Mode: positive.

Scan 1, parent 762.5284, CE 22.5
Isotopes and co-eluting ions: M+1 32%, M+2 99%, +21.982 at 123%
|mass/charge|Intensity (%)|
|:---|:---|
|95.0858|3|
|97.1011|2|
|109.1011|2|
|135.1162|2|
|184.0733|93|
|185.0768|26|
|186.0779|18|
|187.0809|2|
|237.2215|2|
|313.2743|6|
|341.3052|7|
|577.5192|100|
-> Fragments are those of a phosphatidylserine. Mass fits PS 34:1, C40H76NO10P, as [M+H]+. Sum composition; the individual chains are not resolved. Retention time: 499 s.
Annotated peaks: 313.2743 C19H37O3+; 341.3052 C21H41O3+; 577.5192 C37H69O4+

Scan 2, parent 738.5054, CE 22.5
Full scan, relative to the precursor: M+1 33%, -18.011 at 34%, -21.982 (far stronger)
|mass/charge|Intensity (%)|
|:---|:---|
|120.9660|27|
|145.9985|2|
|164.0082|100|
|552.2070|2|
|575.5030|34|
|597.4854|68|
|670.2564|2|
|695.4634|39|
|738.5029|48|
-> Ion C39H74NNaO8P+, likely [M+Na]+ of C39H74NO8P; structure open. Class: Glycerophospholipids. Confidence 0.94. Retention time: 488 s.
Annotated peaks: 164.0082 C2H8NNaO4P+; 695.4634 C37H69NaO8P+ (C2H5N lost); 738.5029 C39H74NNaO8P+ (precursor)

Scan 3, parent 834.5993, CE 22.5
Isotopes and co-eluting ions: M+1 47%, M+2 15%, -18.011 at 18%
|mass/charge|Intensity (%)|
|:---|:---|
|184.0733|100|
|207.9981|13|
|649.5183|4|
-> Lipid: PC 40:6 (C48H84NO8P, [M+H]+). Retention time: 484 s.
Annotated peaks: 184.0733 C5H15NO4P+

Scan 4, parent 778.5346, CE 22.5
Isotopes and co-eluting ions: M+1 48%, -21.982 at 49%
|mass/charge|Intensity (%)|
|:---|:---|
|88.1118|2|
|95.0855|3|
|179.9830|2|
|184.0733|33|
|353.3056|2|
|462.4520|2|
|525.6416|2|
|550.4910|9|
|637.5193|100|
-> Ion formula C44H77NO8P+; adduct and structure open. Class: Glycerophospholipids. Confidence 1.00. Retention time: 485 s.
Annotated peaks: 184.0733 C5H15NO4P+; 637.5193 C42H69O4+

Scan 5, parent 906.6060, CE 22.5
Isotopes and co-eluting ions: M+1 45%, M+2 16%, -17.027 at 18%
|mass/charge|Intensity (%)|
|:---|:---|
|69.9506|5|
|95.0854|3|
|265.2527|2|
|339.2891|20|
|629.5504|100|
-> [M+NH4]+ of PI 38:3, C47H85O13P (rule-based lipid annotation). Retention time: 492 s.
Annotated peaks: 339.2891 C21H39O3+; 629.5504 C41H73O4+

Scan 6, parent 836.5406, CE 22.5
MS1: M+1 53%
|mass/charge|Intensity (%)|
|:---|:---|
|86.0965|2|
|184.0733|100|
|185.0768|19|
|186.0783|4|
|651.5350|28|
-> Ion C46H79NO10P+, likely [M+H]+ of C46H78NO10P; structure open. Class: Glycerophospholipids. Confidence 0.97. Retention time: 487 s.
Annotated peaks: 184.0733 C5H15NO4P+

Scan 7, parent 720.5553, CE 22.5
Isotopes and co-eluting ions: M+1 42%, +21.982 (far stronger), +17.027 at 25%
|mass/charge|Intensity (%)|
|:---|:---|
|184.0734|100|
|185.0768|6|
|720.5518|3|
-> [M+H]+ of PC 31:0, C39H78NO8P. Confidence 0.99. Retention time: 498 s.
Annotated peaks: 184.0734 C5H15NO4P+; 720.5518 C39H79NO8P+ (precursor)

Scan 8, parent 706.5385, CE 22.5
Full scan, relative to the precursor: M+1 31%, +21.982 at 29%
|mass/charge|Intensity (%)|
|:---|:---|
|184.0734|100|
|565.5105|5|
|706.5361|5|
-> Ion C38H77NO8P+, likely [M+H]+ of C38H76NO8P; structure open. Class: Glycerophospholipids. Confidence 0.97. Retention time: 496 s.
Annotated peaks: 184.0734 C5H15NO4P+; 706.5361 C38H77NO8P+ (precursor)

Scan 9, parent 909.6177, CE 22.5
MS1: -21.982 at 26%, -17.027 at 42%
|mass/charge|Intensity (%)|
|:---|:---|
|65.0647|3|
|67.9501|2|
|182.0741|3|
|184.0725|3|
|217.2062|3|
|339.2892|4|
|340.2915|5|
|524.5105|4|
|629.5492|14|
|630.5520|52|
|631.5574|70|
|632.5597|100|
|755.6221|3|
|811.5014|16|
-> Ion formula C46H90N2O13P+; adduct and structure open. This ion alone may not settle the call. Confidence 0.94. Retention time: 494 s.
Annotated peaks: 632.5597 C40H74NO4+

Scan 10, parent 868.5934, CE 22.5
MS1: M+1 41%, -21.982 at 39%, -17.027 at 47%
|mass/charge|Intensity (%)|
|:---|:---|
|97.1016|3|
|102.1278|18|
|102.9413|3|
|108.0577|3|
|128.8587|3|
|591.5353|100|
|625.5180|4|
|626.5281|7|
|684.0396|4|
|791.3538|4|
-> Ion formula C44H87NO13P+; adduct and structure open. Class: Glycerophospholipids. Confidence 0.96. Retention time: 494 s.
Annotated peaks: 591.5353 C38H71O4+; 626.5281 C37H73NO4P+

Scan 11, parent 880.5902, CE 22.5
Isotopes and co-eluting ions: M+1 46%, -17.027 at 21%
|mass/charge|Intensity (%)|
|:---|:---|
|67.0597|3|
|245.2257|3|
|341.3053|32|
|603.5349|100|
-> [M+NH4]+ of PI 36:2, C45H83O13P (rule-based lipid annotation). Retention time: 494 s.
Annotated peaks: 341.3053 C21H41O3+; 603.5349 C39H71O4+

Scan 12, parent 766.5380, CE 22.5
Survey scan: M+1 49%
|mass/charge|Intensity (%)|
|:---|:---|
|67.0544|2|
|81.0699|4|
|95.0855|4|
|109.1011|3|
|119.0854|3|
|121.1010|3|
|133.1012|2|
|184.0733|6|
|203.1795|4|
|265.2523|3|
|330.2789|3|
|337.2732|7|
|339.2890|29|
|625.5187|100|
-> Ion formula C43H77NO8P+; adduct and structure open. Class: Glycerophospholipids. Confidence 1.00. Retention time: 498 s.
Annotated peaks: 95.0855 C7H11+; 184.0733 C5H15NO4P+; 203.1795 C15H23+; 337.2732 C21H37O3+; 339.2890 C21H39O3+; 625.5187 C41H69O4+

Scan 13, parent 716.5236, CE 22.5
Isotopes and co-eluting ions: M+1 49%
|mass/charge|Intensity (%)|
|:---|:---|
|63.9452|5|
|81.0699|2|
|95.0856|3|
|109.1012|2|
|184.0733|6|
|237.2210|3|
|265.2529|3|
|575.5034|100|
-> Ion formula C39H75NO8P+; adduct and structure open. Class: Glycerophospholipids. Confidence 1.00. Retention time: 484 s.
Annotated peaks: 184.0733 C5H15NO4P+; 575.5034 C37H67O4+

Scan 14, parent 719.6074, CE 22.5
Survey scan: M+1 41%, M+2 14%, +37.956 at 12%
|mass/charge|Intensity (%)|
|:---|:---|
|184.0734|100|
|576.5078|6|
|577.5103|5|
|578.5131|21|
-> SM 35:0;O2, C40H83N2O6P, [M+H]+; sphingomyelin by its class-specific fragments. Retention time: 496 s.
Annotated peaks: 184.0734 C5H15NO4P+

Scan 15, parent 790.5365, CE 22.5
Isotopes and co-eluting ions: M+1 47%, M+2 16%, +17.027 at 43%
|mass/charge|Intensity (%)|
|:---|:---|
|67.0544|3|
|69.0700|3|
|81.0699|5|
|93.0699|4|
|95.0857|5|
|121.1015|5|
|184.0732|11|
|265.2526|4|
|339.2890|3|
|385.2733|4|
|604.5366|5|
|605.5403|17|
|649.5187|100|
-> Ion formula C45H77NO8P+; adduct and structure open. Class: Glycerophospholipids. Confidence 1.00. Retention time: 486 s.
Annotated peaks: 81.0699 C6H9+; 95.0857 C7H11+; 121.1015 C9H13+; 184.0732 C5H15NO4P+; 649.5187 C43H69O4+

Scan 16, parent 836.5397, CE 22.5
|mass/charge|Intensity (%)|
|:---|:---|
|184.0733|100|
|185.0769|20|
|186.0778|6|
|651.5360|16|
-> Ion C46H79NO10P+, likely [M+H]+ of C46H78NO10P; structure open. Class: Glycerophospholipids. Confidence 0.97. Retention time: 495 s.
Annotated peaks: 184.0733 C5H15NO4P+

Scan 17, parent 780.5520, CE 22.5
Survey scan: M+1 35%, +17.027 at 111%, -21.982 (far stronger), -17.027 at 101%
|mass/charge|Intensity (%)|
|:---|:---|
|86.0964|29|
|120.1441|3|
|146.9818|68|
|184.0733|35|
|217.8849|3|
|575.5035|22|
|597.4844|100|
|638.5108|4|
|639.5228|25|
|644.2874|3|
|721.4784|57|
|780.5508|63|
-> Ion C42H80NNaO8P+, likely [M+Na]+ of C42H80NO8P; structure open. Class: Glycerophospholipids. Confidence 0.97. Retention time: 486 s.
Annotated peaks: 86.0964 C5H12N+; 146.9818 C2H5NaO4P+; 721.4784 C39H71NaO8P+ (C3H9N lost); 780.5508 C42H80NNaO8P+ (precursor)

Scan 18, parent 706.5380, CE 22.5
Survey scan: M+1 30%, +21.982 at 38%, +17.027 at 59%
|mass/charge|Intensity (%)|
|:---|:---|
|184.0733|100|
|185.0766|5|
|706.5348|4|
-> Ion C38H77NO8P+, likely [M+H]+ of C38H76NO8P; structure open. Class: Glycerophospholipids. Confidence 0.97. Retention time: 487 s.
Annotated peaks: 184.0733 C5H15NO4P+; 706.5348 C38H77NO8P+ (precursor)

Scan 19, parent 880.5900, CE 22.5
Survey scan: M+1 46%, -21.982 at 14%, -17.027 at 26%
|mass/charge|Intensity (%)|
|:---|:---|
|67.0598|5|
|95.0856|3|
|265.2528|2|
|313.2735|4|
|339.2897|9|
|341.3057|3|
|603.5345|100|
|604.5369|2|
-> [M+NH4]+ of PI 36:2, C45H83O13P (rule-based lipid annotation). Retention time: 485 s.
Annotated peaks: 313.2735 C19H37O3+; 339.2897 C21H39O3+; 603.5345 C39H71O4+

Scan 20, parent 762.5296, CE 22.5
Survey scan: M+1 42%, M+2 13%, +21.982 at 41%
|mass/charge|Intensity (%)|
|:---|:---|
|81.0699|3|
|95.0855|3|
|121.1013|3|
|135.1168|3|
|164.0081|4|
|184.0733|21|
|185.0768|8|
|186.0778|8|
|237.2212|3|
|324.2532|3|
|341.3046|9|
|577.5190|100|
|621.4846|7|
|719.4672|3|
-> Lipid: PS 34:1 (C40H76NO10P, [M+H]+). Retention time: 489 s.
Annotated peaks: 341.3046 C21H41O3+; 577.5190 C37H69O4+; 621.4846 C34H70O7P+

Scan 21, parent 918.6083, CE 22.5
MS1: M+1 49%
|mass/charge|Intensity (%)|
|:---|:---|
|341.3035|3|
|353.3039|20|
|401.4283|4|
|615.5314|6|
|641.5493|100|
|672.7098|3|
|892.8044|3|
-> Fragments are those of a phosphatidylinositol. Mass fits PI 39:4, C48H85O13P, as [M+NH4]+. Retention time: 486 s.
Annotated peaks: 353.3039 C22H41O3+; 615.5314 C40H71O4+; 641.5493 C42H73O4+

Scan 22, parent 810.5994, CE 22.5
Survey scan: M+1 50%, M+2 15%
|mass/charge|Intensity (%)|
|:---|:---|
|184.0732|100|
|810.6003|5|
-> [M+H]+ of PC 38:4, C46H84NO8P. Confidence 0.98. Retention time: 497 s.
Annotated peaks: 184.0732 C5H15NO4P+; 810.6003 C46H85NO8P+ (precursor)

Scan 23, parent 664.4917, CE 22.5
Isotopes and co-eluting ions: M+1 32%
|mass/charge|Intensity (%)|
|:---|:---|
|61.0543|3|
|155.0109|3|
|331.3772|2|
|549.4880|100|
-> Ion formula C35H71NO8P+; adduct and structure open. Class: Glycerophospholipids. Confidence 1.00. Retention time: 488 s.

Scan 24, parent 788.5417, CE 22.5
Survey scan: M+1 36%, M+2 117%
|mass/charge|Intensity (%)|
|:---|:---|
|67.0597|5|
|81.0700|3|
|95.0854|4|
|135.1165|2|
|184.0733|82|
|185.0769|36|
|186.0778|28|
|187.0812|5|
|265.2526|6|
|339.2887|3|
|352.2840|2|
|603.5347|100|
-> Level 3: PS 36:2 | C42H78NO10P | [M+H]+. Retention time: 485 s.
Annotated peaks: 265.2526 C18H33O+; 603.5347 C39H71O4+

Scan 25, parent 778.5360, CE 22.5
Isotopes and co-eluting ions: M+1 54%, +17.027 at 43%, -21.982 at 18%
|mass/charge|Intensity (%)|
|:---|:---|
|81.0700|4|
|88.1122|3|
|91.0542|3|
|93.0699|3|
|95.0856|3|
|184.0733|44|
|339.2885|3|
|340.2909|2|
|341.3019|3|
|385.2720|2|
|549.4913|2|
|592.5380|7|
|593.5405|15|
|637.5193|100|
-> Ion formula C44H77NO8P+; adduct and structure open. Class: Glycerophospholipids. Confidence 1.00. Retention time: 493 s.
Annotated peaks: 184.0733 C5H15NO4P+; 637.5193 C42H69O4+

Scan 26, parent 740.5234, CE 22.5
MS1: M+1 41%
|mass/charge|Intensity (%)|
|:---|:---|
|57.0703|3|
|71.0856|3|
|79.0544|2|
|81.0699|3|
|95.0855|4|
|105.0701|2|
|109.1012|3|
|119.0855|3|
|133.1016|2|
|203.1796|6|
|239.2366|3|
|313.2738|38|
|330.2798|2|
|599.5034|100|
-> PE 36:4, C41H74NO8P, [M+H]+; phosphatidylethanolamine by its class-specific fragments. Retention time: 493 s.
Annotated peaks: 95.0855 C7H11+; 203.1796 C15H23+; 313.2738 C19H37O3+; 599.5034 C39H67O4+

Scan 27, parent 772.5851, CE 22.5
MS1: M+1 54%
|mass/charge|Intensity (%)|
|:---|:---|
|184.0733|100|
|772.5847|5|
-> Best ion formula, uncertain: C43H83NO8P+. Retention time: 495 s.
Annotated peaks: 184.0733 C5H15NO4P+; 772.5847 C43H83NO8P+ (precursor)

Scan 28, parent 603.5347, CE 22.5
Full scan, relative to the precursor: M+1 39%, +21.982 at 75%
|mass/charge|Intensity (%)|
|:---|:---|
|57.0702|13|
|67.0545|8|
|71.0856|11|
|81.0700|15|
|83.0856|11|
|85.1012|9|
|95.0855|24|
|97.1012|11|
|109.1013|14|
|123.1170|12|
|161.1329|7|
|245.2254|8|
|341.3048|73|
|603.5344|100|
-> Ion formula C39H71O4+; adduct and structure open. Class: Glycerolipids. Confidence 0.98. Retention time: 491 s.
Annotated peaks: 57.0702 C4H9+; 67.0545 C5H7+; 71.0856 C5H11+; 81.0700 C6H9+; 83.0856 C6H11+; 85.1012 C6H13+; 95.0855 C7H11+; 97.1012 C7H13+; 109.1013 C8H13+; 123.1170 C9H15+; 161.1329 C12H17+; 245.2254 C18H29+; 341.3048 C21H41O3+; 603.5344 C39H71O4+ (precursor)

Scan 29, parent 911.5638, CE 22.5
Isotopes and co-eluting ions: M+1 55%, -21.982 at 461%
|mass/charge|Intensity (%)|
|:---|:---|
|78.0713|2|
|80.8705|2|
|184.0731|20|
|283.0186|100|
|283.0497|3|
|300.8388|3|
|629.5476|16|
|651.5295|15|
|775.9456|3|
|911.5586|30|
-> [M+Na]+ of PI 38:3, C47H85O13P. Confidence 0.94. Retention time: 494 s.
Annotated peaks: 184.0731 C9H12O4+•; 283.0186 C6H13NaO9P+; 911.5586 C47H85NaO13P+ (precursor)

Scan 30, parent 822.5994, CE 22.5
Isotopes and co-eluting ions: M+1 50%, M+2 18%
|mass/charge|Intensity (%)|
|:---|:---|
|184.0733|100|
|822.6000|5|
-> Ion formula C47H85NO8P+; adduct and structure open. Class: Glycerophospholipids. Confidence 1.00. Retention time: 491 s.
Annotated peaks: 184.0733 C5H15NO4P+; 822.6000 C47H85NO8P+ (precursor)

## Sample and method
Source: Homo sapiens
Acquired on: Thermo Q Exactive Orbitrap
Method: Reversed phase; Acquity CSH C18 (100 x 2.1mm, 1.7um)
Strain: HepG2
Treatment: untreated control
Material: HepG2 cells
Time: 24 h
Title: Monophasic lipidomics extraction in cancer cell line
